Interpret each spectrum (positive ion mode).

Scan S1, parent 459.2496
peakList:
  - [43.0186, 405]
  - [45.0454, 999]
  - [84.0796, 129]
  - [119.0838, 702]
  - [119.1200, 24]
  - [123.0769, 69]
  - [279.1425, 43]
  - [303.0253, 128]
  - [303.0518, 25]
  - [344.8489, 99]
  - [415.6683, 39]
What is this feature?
Unknown. RT = 69.8 min

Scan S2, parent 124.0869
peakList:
  - [42.0346, 659, "C2H4N+"]
  - [42.0603, 15]
  - [44.0220, 61]
  - [53.0381, 93, "C4H5+"]
  - [54.0330, 29, "C3H4N+"]
  - [83.0600, 304, "C4H7N2+"]
  - [106.0664, 31]
  - [107.0592, 195]
  - [124.0867, 999, "C6H10N3+ precursor"]
Which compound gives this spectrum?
Ion formula C6H10N3+; adduct and structure open. (p = 1.00). RT = 70.1 min

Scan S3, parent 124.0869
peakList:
  - [42.0339, 444, "C2H4N+"]
  - [57.0341, 105]
  - [69.0450, 254, "C3H5N2+"]
  - [83.0602, 297, "C4H7N2+"]
  - [96.0809, 55]
  - [107.0595, 651, "C6H7N2+"]
  - [107.0896, 31]
  - [124.0868, 999, "C6H10N3+ precursor"]
What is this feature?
Ion formula C6H10N3+; adduct and structure open. (p = 1.00). RT = 70.2 min

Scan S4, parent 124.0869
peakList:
  - [42.0341, 999, "C2H4N+"]
  - [42.0585, 35]
  - [66.0343, 114, "C4H4N+"]
  - [68.0575, 74]
  - [83.0599, 300, "C4H7N2+"]
  - [107.0572, 31]
  - [107.9445, 52]
  - [122.0171, 79]
  - [124.0875, 796, "C6H10N3+ precursor"]
Annotation?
Ion formula C6H10N3+; adduct and structure open. (p = 0.98). RT = 70.7 min

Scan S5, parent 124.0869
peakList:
  - [42.0346, 568, "C2H4N+"]
  - [66.0344, 224, "C4H4N+"]
  - [79.0558, 139]
  - [83.0600, 569, "C4H7N2+"]
  - [94.0640, 95]
  - [107.0578, 125]
  - [124.0864, 999, "C6H10N3+ precursor"]
Which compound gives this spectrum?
Ion formula C6H10N3+; adduct and structure open. (p = 1.00). RT = 70.7 min

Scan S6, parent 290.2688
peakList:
  - [56.0493, 121, "C3H6N+"]
  - [57.0692, 87, "C4H9+"]
  - [58.0635, 63]
  - [96.9190, 132]
  - [98.0970, 181, "C6H12N+"]
  - [118.0870, 244, "C5H12NO2+"]
  - [216.9816, 31]
  - [242.2480, 999, "C15H32NO+"]
  - [243.2454, 184]
  - [272.2568, 42, "C16H34NO2+"]
  - [290.2682, 931, "C16H36NO3+ precursor"]
Which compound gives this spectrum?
Likely formula C16H35NO3 ([M+H]+, ion C16H36NO3+). Class: Organonitrogen compounds. (p = 0.77). RT = 71.1 min.
Structure candidates for C16H35NO3 [M+H]+, most likely first: N,N-bis(2-hydroxyethyl)dodecan-1-amine oxide, CCCCCCCCCCCC[N+]([O-])(CCO)CCO, p=0.46; other, p=0.54

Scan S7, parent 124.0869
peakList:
  - [42.0339, 521, "C2H4N+"]
  - [53.0397, 251]
  - [68.0489, 21]
  - [83.0442, 79]
  - [83.0599, 452, "C4H7N2+"]
  - [83.0864, 22]
  - [124.0858, 999, "C6H10N3+ precursor"]
Identity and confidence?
Ion formula C6H10N3+; adduct and structure open. Class: Organonitrogen compounds. (p = 1.00). RT = 71.2 min

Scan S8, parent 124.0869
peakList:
  - [42.0343, 766, "C2H4N+"]
  - [59.0599, 585, "C2H7N2+"]
  - [79.0521, 252]
  - [83.0598, 925, "C4H7N2+"]
  - [105.0453, 329]
  - [124.0875, 999, "C6H10N3+ precursor"]
What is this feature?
Ion formula C6H10N3+; adduct and structure open. (p = 1.00). RT = 71.2 min

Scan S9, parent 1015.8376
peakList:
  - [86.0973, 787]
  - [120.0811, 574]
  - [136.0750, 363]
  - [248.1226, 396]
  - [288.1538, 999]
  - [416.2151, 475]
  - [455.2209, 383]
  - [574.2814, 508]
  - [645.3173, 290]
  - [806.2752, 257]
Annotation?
No confident match or formula. RT = 71.3 min

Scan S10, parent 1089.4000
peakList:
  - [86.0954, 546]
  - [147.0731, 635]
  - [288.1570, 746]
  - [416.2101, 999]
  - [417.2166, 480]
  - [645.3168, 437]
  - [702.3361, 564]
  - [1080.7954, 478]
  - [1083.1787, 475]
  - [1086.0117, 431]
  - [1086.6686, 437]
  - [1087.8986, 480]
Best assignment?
Unassigned. RT = 71.7 min

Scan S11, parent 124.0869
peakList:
  - [42.0345, 129, "C2H4N+"]
  - [83.0600, 189, "C4H7N2+"]
  - [107.0573, 23]
  - [109.0525, 83]
  - [124.0873, 999, "C6H10N3+ precursor"]
What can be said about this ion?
Ion formula C6H10N3+; adduct and structure open. Class: Organonitrogen compounds. (p = 1.00). RT = 71.9 min

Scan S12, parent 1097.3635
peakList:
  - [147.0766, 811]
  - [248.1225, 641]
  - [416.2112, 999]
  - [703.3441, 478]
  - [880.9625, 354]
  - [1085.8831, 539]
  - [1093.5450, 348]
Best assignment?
Unknown. RT = 71.9 min

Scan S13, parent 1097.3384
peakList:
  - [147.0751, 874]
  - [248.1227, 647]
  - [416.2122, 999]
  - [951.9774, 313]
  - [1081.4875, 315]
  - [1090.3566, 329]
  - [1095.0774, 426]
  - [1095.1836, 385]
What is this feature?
No annotation. RT = 71.9 min

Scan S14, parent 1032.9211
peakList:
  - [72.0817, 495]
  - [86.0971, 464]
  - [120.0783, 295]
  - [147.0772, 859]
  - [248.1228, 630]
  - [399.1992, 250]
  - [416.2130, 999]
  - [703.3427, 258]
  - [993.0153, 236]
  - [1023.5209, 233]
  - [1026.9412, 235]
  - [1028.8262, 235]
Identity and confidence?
No confident match or formula. RT = 72.0 min

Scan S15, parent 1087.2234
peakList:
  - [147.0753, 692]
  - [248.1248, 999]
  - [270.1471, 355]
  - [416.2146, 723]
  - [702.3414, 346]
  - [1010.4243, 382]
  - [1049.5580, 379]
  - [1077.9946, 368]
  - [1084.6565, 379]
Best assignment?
Unassigned. RT = 72.0 min

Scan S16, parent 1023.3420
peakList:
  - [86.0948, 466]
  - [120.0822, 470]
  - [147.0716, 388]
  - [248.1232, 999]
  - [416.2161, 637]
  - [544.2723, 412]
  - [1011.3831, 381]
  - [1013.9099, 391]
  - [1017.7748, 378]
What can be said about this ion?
Not annotated. RT = 72.1 min

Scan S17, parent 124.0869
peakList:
  - [42.0339, 337, "C2H4N+"]
  - [83.0598, 988, "C4H7N2+"]
  - [83.0851, 44]
  - [94.0664, 57]
  - [107.0610, 77, "C6H7N2+"]
  - [124.0862, 999, "C6H10N3+ precursor"]
Identity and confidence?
Ion formula C6H10N3+; adduct and structure open. Class: Organonitrogen compounds. (p = 1.00). RT = 72.4 min

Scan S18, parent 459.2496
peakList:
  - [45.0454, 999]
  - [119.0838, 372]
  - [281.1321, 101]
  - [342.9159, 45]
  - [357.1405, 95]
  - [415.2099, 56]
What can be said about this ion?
No annotation. RT = 72.6 min

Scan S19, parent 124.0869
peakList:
  - [42.0340, 431, "C2H4N+"]
  - [59.0608, 62, "C2H7N2+"]
  - [79.0550, 93]
  - [81.0436, 22]
  - [83.0602, 846, "C4H7N2+"]
  - [107.0603, 272, "C6H7N2+"]
  - [124.0875, 999, "C6H10N3+ precursor"]
What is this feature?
Ion formula C6H10N3+; adduct and structure open. (p = 1.00). RT = 72.9 min

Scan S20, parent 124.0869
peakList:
  - [42.0343, 222, "C2H4N+"]
  - [42.0591, 9]
  - [43.0290, 18]
  - [53.0372, 121]
  - [66.0339, 29, "C4H4N+"]
  - [83.0596, 273, "C4H7N2+"]
  - [83.0974, 12]
  - [124.0863, 999, "C6H10N3+ precursor"]
Identity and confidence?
Ion formula C6H10N3+; adduct and structure open. (p = 1.00). RT = 73.0 min

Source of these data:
Organism or sample type: Homo sapiens
Acquired on: 6545 Q-TOF LC/MS
Dose: 15 uL injection
Project: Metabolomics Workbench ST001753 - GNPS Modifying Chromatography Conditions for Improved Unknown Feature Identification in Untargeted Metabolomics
